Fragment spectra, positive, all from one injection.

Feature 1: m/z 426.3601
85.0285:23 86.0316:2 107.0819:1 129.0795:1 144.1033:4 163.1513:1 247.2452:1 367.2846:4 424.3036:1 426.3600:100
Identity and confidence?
[M+H]+ of CAR 18:1, C25H47NO4 (rule-based lipid annotation). The chain is known only by its carbons and double bonds. tR 286 s.
Peak assignments: 426.3600 precursor; 367.2846 C22H39O4+; 247.2452 C18H31+; 144.1033 C7H14NO2+; 85.0285 C4H5O2+

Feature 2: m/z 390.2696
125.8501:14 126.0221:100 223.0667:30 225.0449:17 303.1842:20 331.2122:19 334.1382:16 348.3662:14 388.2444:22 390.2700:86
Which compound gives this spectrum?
Unassigned. tR 287 s.

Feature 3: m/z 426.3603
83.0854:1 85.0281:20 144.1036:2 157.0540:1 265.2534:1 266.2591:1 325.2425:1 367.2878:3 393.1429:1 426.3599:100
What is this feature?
Lipid: CAR 18:1 (C25H47NO4, [M+H]+). tR 287 s.
Peak assignments: 426.3599 precursor; 367.2878 C22H39O4+; 265.2534 C18H33O+; 144.1036 C7H14NO2+; 85.0281 C4H5O2+; 83.0854 C6H11+

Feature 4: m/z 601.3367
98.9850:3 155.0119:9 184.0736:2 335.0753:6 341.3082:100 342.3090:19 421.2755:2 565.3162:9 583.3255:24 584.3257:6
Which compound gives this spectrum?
[M+H]+ of LPI 18:0, C27H53O12P. tR 287 s.
Peak assignments: 583.3255 C27H52O11P+; 565.3162 C27H50O10P+; 341.3082 C21H41O3+; 335.0753 C9H20O11P+; 155.0119 C3H8O5P+

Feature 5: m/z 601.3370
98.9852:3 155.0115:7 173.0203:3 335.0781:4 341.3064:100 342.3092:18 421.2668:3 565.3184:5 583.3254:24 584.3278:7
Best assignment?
[M+H]+ of LPI 18:0, C27H53O12P. tR 289 s.
Peak assignments: 583.3254 C27H52O11P+; 565.3184 C27H50O10P+; 341.3064 C21H41O3+; 335.0781 C9H20O11P+; 155.0115 C3H8O5P+

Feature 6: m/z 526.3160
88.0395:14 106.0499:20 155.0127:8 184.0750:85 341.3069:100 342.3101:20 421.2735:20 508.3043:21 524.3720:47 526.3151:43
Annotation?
[M+H]+ of LPS 18:0, C24H48NO9P. tR 291 s.
Peak assignments: 526.3151 precursor; 508.3043 C24H47NO8P+; 421.2735 C21H42O6P+; 341.3069 C21H41O3+; 184.0750 C5H15NO4P+; 106.0499 C3H8NO3+; 88.0395 C3H6NO2+

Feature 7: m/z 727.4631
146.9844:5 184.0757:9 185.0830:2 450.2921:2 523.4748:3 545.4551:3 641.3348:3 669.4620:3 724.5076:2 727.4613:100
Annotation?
No annotation. tR 293 s.

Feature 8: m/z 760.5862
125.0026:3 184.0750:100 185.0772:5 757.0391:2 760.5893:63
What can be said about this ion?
[M+H]+ of PC 34:1, C42H82NO8P (rule-based lipid annotation). tR 321 s.
Peak assignments: 760.5893 precursor; 184.0750 C5H15NO4P+

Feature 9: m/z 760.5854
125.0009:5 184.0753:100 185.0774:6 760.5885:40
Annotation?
PC 34:1, C42H82NO8P, [M+H]+; phosphatidylcholine by its class-specific fragments. Only the total of carbons and double bonds is known. tR 322 s.
Peak assignments: 760.5885 precursor; 125.0009 C2H6O4P+

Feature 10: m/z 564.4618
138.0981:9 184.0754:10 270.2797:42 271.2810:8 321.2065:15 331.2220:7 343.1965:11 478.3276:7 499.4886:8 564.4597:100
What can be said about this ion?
Unassigned. tR 338 s.

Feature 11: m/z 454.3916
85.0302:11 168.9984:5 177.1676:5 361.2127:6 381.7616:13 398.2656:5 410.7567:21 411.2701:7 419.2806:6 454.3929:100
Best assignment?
Not annotated. tR 348 s.

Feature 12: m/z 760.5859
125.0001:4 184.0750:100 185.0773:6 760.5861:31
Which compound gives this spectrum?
Lipid: PC 34:1 (C42H82NO8P, [M+H]+). tR 353 s.
Peak assignments: 760.5861 precursor; 184.0750 C5H15NO4P+

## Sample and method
Sample origin: Mus musculus
Mass spectrometer: Bruker impact HD (Q-TOF)
Sample: material: fetal brain; time: embryonic day 17.5
Study: Maternal and fetal metabolites during MIA (mouse) Streptomycin/control E17.5
